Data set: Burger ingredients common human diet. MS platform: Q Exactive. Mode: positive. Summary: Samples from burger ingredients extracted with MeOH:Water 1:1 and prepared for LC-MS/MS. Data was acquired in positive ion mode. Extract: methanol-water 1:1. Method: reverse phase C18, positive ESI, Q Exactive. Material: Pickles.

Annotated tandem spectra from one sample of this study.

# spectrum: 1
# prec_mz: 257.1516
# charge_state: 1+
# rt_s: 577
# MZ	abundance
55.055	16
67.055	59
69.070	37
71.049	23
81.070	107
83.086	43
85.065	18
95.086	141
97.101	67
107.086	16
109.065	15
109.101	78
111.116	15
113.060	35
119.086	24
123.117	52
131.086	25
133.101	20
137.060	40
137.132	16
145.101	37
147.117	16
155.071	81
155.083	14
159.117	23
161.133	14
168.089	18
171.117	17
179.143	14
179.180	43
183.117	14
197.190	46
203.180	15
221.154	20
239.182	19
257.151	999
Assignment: The ion is C15H22NaO2+. Another ion of the same compound would help confirm this. (p = 0.94).
Assigned peaks: 55.055 = C4H7+ | 67.055 = C5H7+ | 69.070 = C5H9+ | 71.049 = C4H7O+ | 81.070 = C6H9+ | 83.086 = C6H11+ | 85.065 = C5H9O+ | 95.086 = C7H11+ | 97.101 = C7H13+ | 107.086 = C8H11+ | 109.065 = C7H9O+ | 109.101 = C8H13+ | 111.116 = C8H15+ | 113.060 = C6H9O2+ | 119.086 = C9H11+ | 123.117 = C9H15+ | 131.086 = C10H11+ | 137.060 = C8H9O2+ | 137.132 = C10H17+ | 145.101 = C11H13+ | 147.117 = C11H15+ | 159.117 = C12H15+ | 161.133 = C12H17+ | 171.117 = C13H15+ | 179.143 = C12H19O+ | 183.117 = C14H15+ | 221.154 = C14H21O2+ | 257.151 = C15H22NaO2+ (precursor)

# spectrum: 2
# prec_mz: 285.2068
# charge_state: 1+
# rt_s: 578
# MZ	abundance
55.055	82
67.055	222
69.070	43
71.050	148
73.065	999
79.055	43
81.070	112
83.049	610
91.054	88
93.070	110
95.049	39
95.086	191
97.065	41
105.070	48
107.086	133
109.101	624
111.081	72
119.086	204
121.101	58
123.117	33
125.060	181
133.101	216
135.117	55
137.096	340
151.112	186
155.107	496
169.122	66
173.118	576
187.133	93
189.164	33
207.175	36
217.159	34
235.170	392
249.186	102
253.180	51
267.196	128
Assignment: The ion is C16H29O4+. (p = 0.99).
Assigned peaks: 55.055 = C4H7+ | 67.055 = C5H7+ | 69.070 = C5H9+ | 71.050 = C4H7O+ | 73.065 = C4H9O+ | 79.055 = C6H7+ | 81.070 = C6H9+ | 83.049 = C5H7O+ | 91.054 = C7H7+ | 93.070 = C7H9+ | 95.086 = C7H11+ | 97.065 = C6H9O+ | 105.070 = C8H9+ | 107.086 = C8H11+ | 109.101 = C8H13+ | 111.081 = C7H11O+ | 119.086 = C9H11+ | 125.060 = C7H9O2+ | 137.096 = C9H13O+ | 151.112 = C10H15O+ | 155.107 = C9H15O2+ | 169.122 = C10H17O2+ | 173.118 = C9H17O3+ | 187.133 = C10H19O3+ | 235.170 = C15H23O2+ | 249.186 = C16H25O2+ | 253.180 = C15H25O3+ | 267.196 = C16H27O3+

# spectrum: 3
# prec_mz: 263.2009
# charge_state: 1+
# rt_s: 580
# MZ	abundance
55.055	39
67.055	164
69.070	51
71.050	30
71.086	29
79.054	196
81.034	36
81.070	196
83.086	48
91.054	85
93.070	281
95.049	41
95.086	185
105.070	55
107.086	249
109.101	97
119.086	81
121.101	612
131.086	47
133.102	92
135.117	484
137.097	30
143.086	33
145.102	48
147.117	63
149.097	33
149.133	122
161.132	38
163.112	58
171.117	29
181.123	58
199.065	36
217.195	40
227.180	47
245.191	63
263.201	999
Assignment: The ion is C17H27O2+. (p = 1.00).
Assigned peaks: 55.055 = C4H7+ | 67.055 = C5H7+ | 69.070 = C5H9+ | 71.050 = C4H7O+ | 71.086 = C5H11+ | 79.054 = C6H7+ | 81.034 = C5H5O+ | 81.070 = C6H9+ | 83.086 = C6H11+ | 91.054 = C7H7+ | 93.070 = C7H9+ | 95.049 = C6H7O+ | 95.086 = C7H11+ | 105.070 = C8H9+ | 107.086 = C8H11+ | 109.101 = C8H13+ | 119.086 = C9H11+ | 131.086 = C10H11+ | 137.097 = C9H13O+ | 143.086 = C11H11+ | 145.102 = C11H13+ | 147.117 = C11H15+ | 149.097 = C10H13O+ | 149.133 = C11H17+ | 161.132 = C12H17+ | 163.112 = C11H15O+ | 181.123 = C11H17O2+ | 217.195 = C16H25+ | 227.180 = C17H23+ | 245.191 = C17H25O+ | 263.201 = C17H27O2+ (precursor)

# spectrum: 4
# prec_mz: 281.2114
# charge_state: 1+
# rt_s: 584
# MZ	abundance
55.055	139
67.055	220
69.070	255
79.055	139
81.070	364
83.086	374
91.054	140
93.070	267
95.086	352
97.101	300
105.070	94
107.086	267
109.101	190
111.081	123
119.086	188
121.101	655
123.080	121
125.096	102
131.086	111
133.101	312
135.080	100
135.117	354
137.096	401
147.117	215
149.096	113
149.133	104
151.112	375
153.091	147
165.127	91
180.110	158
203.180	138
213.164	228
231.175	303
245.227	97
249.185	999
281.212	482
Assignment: The ion is C17H29O3+. (p = 1.00).
Assigned peaks: 55.055 = C4H7+ | 67.055 = C5H7+ | 69.070 = C5H9+ | 79.055 = C6H7+ | 81.070 = C6H9+ | 83.086 = C6H11+ | 91.054 = C7H7+ | 93.070 = C7H9+ | 95.086 = C7H11+ | 97.101 = C7H13+ | 105.070 = C8H9+ | 107.086 = C8H11+ | 109.101 = C8H13+ | 111.081 = C7H11O+ | 119.086 = C9H11+ | 123.080 = C8H11O+ | 125.096 = C8H13O+ | 131.086 = C10H11+ | 135.080 = C9H11O+ | 137.096 = C9H13O+ | 147.117 = C11H15+ | 149.096 = C10H13O+ | 149.133 = C11H17+ | 151.112 = C10H15O+ | 153.091 = C9H13O2+ | 165.127 = C11H17O+ | 203.180 = C15H23+ | 213.164 = C16H21+ | 231.175 = C16H23O+ | 249.185 = C16H25O2+ | 281.212 = C17H29O3+ (precursor)

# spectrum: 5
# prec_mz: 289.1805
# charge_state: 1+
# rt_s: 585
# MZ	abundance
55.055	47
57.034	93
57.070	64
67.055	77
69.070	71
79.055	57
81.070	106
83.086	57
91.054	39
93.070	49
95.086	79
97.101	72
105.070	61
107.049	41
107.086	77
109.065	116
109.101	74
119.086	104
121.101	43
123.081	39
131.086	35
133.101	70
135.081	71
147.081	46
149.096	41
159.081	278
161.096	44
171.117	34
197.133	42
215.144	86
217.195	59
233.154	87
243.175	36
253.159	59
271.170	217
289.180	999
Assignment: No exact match. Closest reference: FA 18:2;O3 ([M+H-2H2O]+ 293.2111), shifted by -4.0313 (-H4). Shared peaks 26, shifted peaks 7. Ion formula C18H25O3+. The formula is firmer than the structure.
Assigned peaks: 55.055 = C4H7+ | 67.055 = C5H7+ | 69.070 = C5H9+ | 79.055 = C6H7+ | 81.070 = C6H9+ | 83.086 = C6H11+ | 91.054 = C7H7+ | 93.070 = C7H9+ | 95.086 = C7H11+ | 97.101 = C7H13+ | 105.070 = C8H9+ | 107.049 = C7H7O+ | 107.086 = C8H11+ | 109.065 = C7H9O+ | 109.101 = C8H13+ | 119.086 = C9H11+ | 123.081 = C8H11O+ | 131.086 = C10H11+ | 135.081 = C9H11O+ | 147.081 = C10H11O+ | 149.096 = C10H13O+ | 159.081 = C11H11O+ | 171.117 = C13H15+ | 243.175 = C17H23O+ | 253.159 = C18H21O+ | 271.170 = C18H23O2+ | 289.180 = C18H25O3+ (precursor)

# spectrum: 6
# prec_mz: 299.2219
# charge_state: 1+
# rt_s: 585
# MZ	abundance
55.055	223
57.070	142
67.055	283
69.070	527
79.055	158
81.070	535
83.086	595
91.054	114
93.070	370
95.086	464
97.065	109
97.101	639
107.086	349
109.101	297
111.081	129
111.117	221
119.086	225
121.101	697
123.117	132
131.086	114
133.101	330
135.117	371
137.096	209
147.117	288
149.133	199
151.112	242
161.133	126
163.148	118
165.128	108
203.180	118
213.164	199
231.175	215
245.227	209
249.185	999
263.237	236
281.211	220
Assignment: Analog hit: Rangiformic acid | CCCCCCCCCCCCCCC(C(=O)OC)C(CC(=O)O)C(=O)O | [M+H]+ | delta -88.0524 | -C4H8O2. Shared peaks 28, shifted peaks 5. Likely C17H30O4, observed as [M+H]+. The link is tentative.
Assigned peaks: 55.055 = C4H7+ | 57.070 = C4H9+ | 67.055 = C5H7+ | 69.070 = C5H9+ | 79.055 = C6H7+ | 81.070 = C6H9+ | 83.086 = C6H11+ | 91.054 = C7H7+ | 93.070 = C7H9+ | 95.086 = C7H11+ | 97.101 = C7H13+ | 107.086 = C8H11+ | 109.101 = C8H13+ | 111.117 = C8H15+ | 119.086 = C9H11+ | 123.117 = C9H15+ | 137.096 = C9H13O+ | 147.117 = C11H15+ | 161.133 = C12H17+ | 203.180 = C15H23+ | 213.164 = C16H21+ | 231.175 = C16H23O+ | 249.185 = C16H25O2+ | 281.211 = C17H29O3+

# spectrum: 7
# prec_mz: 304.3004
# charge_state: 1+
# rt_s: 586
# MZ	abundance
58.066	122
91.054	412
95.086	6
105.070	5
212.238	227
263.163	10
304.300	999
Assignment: The ion is C21H38N+. Class: Benzene and substituted derivatives. (p = 1.00).
Assigned peaks: 58.066 = C3H8N+ | 91.054 = C7H7+ | 212.238 = C14H30N+ | 304.300 = C21H38N+ (precursor)

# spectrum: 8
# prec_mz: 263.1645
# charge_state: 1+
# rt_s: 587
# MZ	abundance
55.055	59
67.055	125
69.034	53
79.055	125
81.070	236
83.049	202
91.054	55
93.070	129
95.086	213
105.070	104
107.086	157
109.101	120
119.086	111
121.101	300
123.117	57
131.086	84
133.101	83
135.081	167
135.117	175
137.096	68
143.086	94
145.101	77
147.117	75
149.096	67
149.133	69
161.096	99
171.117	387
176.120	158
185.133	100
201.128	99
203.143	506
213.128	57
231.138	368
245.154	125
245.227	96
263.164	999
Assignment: The ion is C16H23O3+. (p = 1.00).
Assigned peaks: 55.055 = C4H7+ | 67.055 = C5H7+ | 69.034 = C4H5O+ | 79.055 = C6H7+ | 81.070 = C6H9+ | 83.049 = C5H7O+ | 91.054 = C7H7+ | 93.070 = C7H9+ | 95.086 = C7H11+ | 105.070 = C8H9+ | 107.086 = C8H11+ | 109.101 = C8H13+ | 119.086 = C9H11+ | 123.117 = C9H15+ | 131.086 = C10H11+ | 135.081 = C9H11O+ | 137.096 = C9H13O+ | 143.086 = C11H11+ | 145.101 = C11H13+ | 147.117 = C11H15+ | 149.096 = C10H13O+ | 149.133 = C11H17+ | 161.096 = C11H13O+ | 171.117 = C13H15+ | 176.120 = C12H16O+• | 185.133 = C14H17+ | 201.128 = C14H17O+ | 203.143 = C14H19O+ | 213.128 = C15H17O+ | 231.138 = C15H19O2+ | 245.154 = C16H21O2+ | 263.164 = C16H23O3+ (precursor)

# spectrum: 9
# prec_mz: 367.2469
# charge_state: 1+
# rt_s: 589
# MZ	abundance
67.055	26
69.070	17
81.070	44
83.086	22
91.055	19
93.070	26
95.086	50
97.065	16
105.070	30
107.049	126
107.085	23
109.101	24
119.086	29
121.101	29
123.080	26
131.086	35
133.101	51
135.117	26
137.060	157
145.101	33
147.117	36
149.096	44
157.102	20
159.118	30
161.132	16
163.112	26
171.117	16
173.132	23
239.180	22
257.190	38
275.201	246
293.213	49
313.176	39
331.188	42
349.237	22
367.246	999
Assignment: No confident match or formula.

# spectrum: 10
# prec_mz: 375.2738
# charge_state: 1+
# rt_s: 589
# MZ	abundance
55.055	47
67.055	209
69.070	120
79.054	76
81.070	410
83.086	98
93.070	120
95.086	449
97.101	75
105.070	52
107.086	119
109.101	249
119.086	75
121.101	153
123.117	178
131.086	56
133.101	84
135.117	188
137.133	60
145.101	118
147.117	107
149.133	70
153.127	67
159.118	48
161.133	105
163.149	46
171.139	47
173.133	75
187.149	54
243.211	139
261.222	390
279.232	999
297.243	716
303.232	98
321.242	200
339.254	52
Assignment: Ion C20H39O6+, likely [M+H]+ of C20H38O6; structure open. Class: Fatty Acyls. (p = 0.99).
Assigned peaks: 55.055 = C4H7+ | 67.055 = C5H7+ | 69.070 = C5H9+ | 79.054 = C6H7+ | 81.070 = C6H9+ | 83.086 = C6H11+ | 93.070 = C7H9+ | 95.086 = C7H11+ | 97.101 = C7H13+ | 105.070 = C8H9+ | 107.086 = C8H11+ | 109.101 = C8H13+ | 119.086 = C9H11+ | 123.117 = C9H15+ | 131.086 = C10H11+ | 137.133 = C10H17+ | 145.101 = C11H13+ | 147.117 = C11H15+ | 149.133 = C11H17+ | 153.127 = C10H17O+ | 159.118 = C12H15+ | 161.133 = C12H17+ | 163.149 = C12H19+ | 171.139 = C10H19O2+ | 173.133 = C13H17+ | 187.149 = C14H19+ | 243.211 = C18H27+ | 261.222 = C18H29O+ | 279.232 = C18H31O2+ | 297.243 = C18H33O3+ | 303.232 = C20H31O2+ | 321.242 = C20H33O3+ | 339.254 = C20H35O4+

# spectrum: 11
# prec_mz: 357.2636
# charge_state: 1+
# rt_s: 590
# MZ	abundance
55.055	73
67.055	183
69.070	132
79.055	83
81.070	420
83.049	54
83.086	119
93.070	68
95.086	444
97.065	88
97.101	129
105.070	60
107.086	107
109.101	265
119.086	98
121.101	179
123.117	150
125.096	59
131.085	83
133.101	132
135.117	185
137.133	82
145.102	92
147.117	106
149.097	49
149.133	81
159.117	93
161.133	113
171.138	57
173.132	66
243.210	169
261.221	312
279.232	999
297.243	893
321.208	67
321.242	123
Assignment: Ion C20H37O5+, likely [M+H]+ of C20H36O5; structure open. (p = 0.77).
Assigned peaks: 55.055 = C4H7+ | 67.055 = C5H7+ | 69.070 = C5H9+ | 79.055 = C6H7+ | 81.070 = C6H9+ | 83.049 = C5H7O+ | 83.086 = C6H11+ | 93.070 = C7H9+ | 95.086 = C7H11+ | 97.065 = C6H9O+ | 97.101 = C7H13+ | 105.070 = C8H9+ | 107.086 = C8H11+ | 109.101 = C8H13+ | 119.086 = C9H11+ | 123.117 = C9H15+ | 125.096 = C8H13O+ | 131.085 = C10H11+ | 137.133 = C10H17+ | 145.102 = C11H13+ | 147.117 = C11H15+ | 149.133 = C11H17+ | 159.117 = C12H15+ | 161.133 = C12H17+ | 171.138 = C10H19O2+ | 173.132 = C13H17+ | 243.210 = C18H27+ | 261.221 = C18H29O+ | 279.232 = C18H31O2+ | 297.243 = C18H33O3+ | 321.242 = C20H33O3+

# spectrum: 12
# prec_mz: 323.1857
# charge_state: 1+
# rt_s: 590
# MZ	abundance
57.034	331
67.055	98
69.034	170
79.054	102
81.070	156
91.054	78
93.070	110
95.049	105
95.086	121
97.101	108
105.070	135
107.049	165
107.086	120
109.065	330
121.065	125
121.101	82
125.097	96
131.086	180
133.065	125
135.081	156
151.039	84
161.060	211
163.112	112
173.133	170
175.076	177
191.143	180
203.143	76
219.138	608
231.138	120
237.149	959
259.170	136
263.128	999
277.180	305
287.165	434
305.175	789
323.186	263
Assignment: The ion is C18H27O5+. (p = 0.99).
Assigned peaks: 57.034 = C3H5O+ | 67.055 = C5H7+ | 69.034 = C4H5O+ | 79.054 = C6H7+ | 81.070 = C6H9+ | 91.054 = C7H7+ | 93.070 = C7H9+ | 95.049 = C6H7O+ | 95.086 = C7H11+ | 97.101 = C7H13+ | 105.070 = C8H9+ | 107.049 = C7H7O+ | 107.086 = C8H11+ | 109.065 = C7H9O+ | 121.065 = C8H9O+ | 125.097 = C8H13O+ | 131.086 = C10H11+ | 133.065 = C9H9O+ | 135.081 = C9H11O+ | 151.039 = C8H7O3+ | 161.060 = C10H9O2+ | 163.112 = C11H15O+ | 173.133 = C13H17+ | 175.076 = C11H11O2+ | 191.143 = C13H19O+ | 203.143 = C14H19O+ | 219.138 = C14H19O2+ | 231.138 = C15H19O2+ | 237.149 = C14H21O3+ | 259.170 = C17H23O2+ | 263.128 = C15H19O4+ | 277.180 = C17H25O3+ | 287.165 = C18H23O3+ | 305.175 = C18H25O4+ | 323.186 = C18H27O5+ (precursor)

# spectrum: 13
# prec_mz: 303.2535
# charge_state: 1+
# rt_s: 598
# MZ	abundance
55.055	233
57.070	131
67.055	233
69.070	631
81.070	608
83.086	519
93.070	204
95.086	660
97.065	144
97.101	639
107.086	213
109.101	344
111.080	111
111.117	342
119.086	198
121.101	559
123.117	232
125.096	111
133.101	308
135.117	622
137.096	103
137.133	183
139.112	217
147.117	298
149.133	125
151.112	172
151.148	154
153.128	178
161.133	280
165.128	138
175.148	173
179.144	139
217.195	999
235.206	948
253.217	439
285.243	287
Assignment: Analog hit: Nephrosteranic acid | CCCCCCCCCCCC1OC(=O)C(C)C1C(=O)O | [M+H]+ | delta +4.0313 | +H4. 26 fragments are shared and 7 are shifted. Formula C17H34O4, [M+H]+. The link is tentative.
Assigned peaks: 55.055 = C4H7+ | 57.070 = C4H9+ | 67.055 = C5H7+ | 69.070 = C5H9+ | 81.070 = C6H9+ | 83.086 = C6H11+ | 93.070 = C7H9+ | 95.086 = C7H11+ | 97.065 = C6H9O+ | 97.101 = C7H13+ | 107.086 = C8H11+ | 109.101 = C8H13+ | 111.080 = C7H11O+ | 111.117 = C8H15+ | 119.086 = C9H11+ | 123.117 = C9H15+ | 137.096 = C9H13O+ | 137.133 = C10H17+ | 147.117 = C11H15+ | 149.133 = C11H17+ | 151.112 = C10H15O+ | 151.148 = C11H19+ | 161.133 = C12H17+ | 217.195 = C16H25+ | 235.206 = C16H27O+ | 285.243 = C17H33O3+

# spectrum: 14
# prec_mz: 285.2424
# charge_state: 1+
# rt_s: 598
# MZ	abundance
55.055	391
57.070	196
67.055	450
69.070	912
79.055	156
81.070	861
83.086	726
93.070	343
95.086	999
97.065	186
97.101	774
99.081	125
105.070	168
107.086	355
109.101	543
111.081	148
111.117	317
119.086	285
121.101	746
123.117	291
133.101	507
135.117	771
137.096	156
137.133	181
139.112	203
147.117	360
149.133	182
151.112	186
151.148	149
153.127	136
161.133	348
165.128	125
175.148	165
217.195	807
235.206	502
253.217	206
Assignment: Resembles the [M+H]+ spectrum of Methyl 12-hydroxyoctadecanoate (CCCCCCC(O)CCCCCCCCCCC(=O)OC, m/z 315.2894); the precursor differs by -C2H6. (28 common, 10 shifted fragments) So [M+H]+ of C17H32O3. The link is tentative. May be an in-source fragment of 13.
Assigned peaks: 55.055 = C4H7+ | 57.070 = C4H9+ | 67.055 = C5H7+ | 69.070 = C5H9+ | 79.055 = C6H7+ | 81.070 = C6H9+ | 83.086 = C6H11+ | 93.070 = C7H9+ | 95.086 = C7H11+ | 97.065 = C6H9O+ | 97.101 = C7H13+ | 105.070 = C8H9+ | 107.086 = C8H11+ | 109.101 = C8H13+ | 111.081 = C7H11O+ | 111.117 = C8H15+ | 119.086 = C9H11+ | 123.117 = C9H15+ | 137.096 = C9H13O+ | 137.133 = C10H17+ | 139.112 = C9H15O+ | 147.117 = C11H15+ | 149.133 = C11H17+ | 151.112 = C10H15O+ | 151.148 = C11H19+ | 153.127 = C10H17O+ | 217.195 = C16H25+ | 235.206 = C16H27O+

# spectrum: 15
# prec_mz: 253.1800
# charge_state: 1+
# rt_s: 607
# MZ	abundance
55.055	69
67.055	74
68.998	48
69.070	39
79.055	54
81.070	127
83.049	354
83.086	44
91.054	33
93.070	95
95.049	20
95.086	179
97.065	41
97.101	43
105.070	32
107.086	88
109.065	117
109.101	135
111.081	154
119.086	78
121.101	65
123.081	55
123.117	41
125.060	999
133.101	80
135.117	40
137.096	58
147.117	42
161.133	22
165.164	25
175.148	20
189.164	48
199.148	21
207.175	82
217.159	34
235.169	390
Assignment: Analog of b-Caryophyllene oxide (C=C1CCC2OC2(C)CCC2C1CC2(C)C); mass difference +31.9898, +O2. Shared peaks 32, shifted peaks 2. That gives C15H24O3 ([M+H]+). Treat the relationship as a lead only.
Assigned peaks: 55.055 = C4H7+ | 67.055 = C5H7+ | 69.070 = C5H9+ | 79.055 = C6H7+ | 81.070 = C6H9+ | 83.049 = C5H7O+ | 83.086 = C6H11+ | 91.054 = C7H7+ | 93.070 = C7H9+ | 95.049 = C6H7O+ | 95.086 = C7H11+ | 97.065 = C6H9O+ | 97.101 = C7H13+ | 105.070 = C8H9+ | 107.086 = C8H11+ | 109.065 = C7H9O+ | 109.101 = C8H13+ | 111.081 = C7H11O+ | 119.086 = C9H11+ | 123.081 = C8H11O+ | 123.117 = C9H15+ | 125.060 = C7H9O2+ | 137.096 = C9H13O+ | 147.117 = C11H15+ | 161.133 = C12H17+ | 175.148 = C13H19+ | 235.169 = C15H23O2+

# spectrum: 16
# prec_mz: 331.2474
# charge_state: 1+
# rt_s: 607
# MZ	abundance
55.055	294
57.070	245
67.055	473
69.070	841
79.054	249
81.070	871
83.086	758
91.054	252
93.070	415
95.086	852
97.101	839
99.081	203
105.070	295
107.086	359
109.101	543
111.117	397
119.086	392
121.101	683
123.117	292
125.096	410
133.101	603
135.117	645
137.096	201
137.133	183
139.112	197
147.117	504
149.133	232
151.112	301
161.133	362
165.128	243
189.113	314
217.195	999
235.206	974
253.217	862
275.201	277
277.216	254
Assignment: Ion C18H35O5+, likely [M+H]+ of C18H34O5; structure open. (p = 0.96).
Assigned peaks: 55.055 = C4H7+ | 57.070 = C4H9+ | 67.055 = C5H7+ | 69.070 = C5H9+ | 79.054 = C6H7+ | 81.070 = C6H9+ | 83.086 = C6H11+ | 91.054 = C7H7+ | 93.070 = C7H9+ | 95.086 = C7H11+ | 97.101 = C7H13+ | 99.081 = C6H11O+ | 105.070 = C8H9+ | 107.086 = C8H11+ | 109.101 = C8H13+ | 111.117 = C8H15+ | 119.086 = C9H11+ | 123.117 = C9H15+ | 125.096 = C8H13O+ | 137.096 = C9H13O+ | 137.133 = C10H17+ | 139.112 = C9H15O+ | 147.117 = C11H15+ | 149.133 = C11H17+ | 151.112 = C10H15O+ | 161.133 = C12H17+ | 165.128 = C11H17O+ | 189.113 = C9H17O4+ | 217.195 = C16H25+ | 235.206 = C16H27O+ | 253.217 = C16H29O2+ | 277.216 = C18H29O2+
Candidates for C18H34O5 [M+H]+, with the chance of each: CC(=O)OC(CCCCCCO)CCCCCCCCC(=O)O (in silico) 0.05 | CC(=O)OC(CCCCCCCO)CCCCCCCC(=O)O (in silico) 0.05 | none of these 0.90

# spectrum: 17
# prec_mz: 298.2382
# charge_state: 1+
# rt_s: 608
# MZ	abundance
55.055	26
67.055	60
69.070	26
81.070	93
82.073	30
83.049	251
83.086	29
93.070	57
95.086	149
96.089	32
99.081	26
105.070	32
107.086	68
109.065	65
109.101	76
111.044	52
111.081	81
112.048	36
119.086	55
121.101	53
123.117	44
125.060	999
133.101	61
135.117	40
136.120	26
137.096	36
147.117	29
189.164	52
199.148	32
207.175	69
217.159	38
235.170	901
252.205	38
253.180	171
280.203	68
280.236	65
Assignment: Tentative composition C17H32NO3+. (p = 0.69).
Assigned peaks: 67.055 = C5H7+ | 81.070 = C6H9+ | 83.049 = C5H7O+ | 93.070 = C7H9+ | 95.086 = C7H11+ | 107.086 = C8H11+ | 109.065 = C7H9O+ | 109.101 = C8H13+ | 111.044 = C6H7O2+ | 111.081 = C7H11O+ | 119.086 = C9H11+ | 123.117 = C9H15+ | 125.060 = C7H9O2+ | 189.164 = C14H21+ | 207.175 = C14H23O+ | 235.170 = C15H23O2+ | 253.180 = C15H25O3+

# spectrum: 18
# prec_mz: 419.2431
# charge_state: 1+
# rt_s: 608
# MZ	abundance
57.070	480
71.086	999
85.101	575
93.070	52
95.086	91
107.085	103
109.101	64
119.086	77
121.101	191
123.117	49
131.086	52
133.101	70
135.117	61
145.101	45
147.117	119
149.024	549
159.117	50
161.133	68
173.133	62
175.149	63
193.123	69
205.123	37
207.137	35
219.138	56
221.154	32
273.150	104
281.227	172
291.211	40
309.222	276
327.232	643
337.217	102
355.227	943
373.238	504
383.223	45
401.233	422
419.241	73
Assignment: The ion is C24H35O6+. (p = 0.90).
Assigned peaks: 57.070 = C4H9+ | 71.086 = C5H11+ | 85.101 = C6H13+ | 93.070 = C7H9+ | 95.086 = C7H11+ | 107.085 = C8H11+ | 109.101 = C8H13+ | 119.086 = C9H11+ | 123.117 = C9H15+ | 131.086 = C10H11+ | 145.101 = C11H13+ | 147.117 = C11H15+ | 149.024 = C8H5O3+ | 159.117 = C12H15+ | 161.133 = C12H17+ | 173.133 = C13H17+ | 175.149 = C13H19+ | 193.123 = C12H17O2+ | 219.138 = C14H19O2+ | 281.227 = C21H29+ | 309.222 = C22H29O+ | 327.232 = C22H31O2+ | 337.217 = C23H29O2+ | 355.227 = C23H31O3+ | 373.238 = C23H33O4+ | 383.223 = C24H31O4+ | 401.233 = C24H33O5+ | 419.241 = C24H35O6+ (precursor)
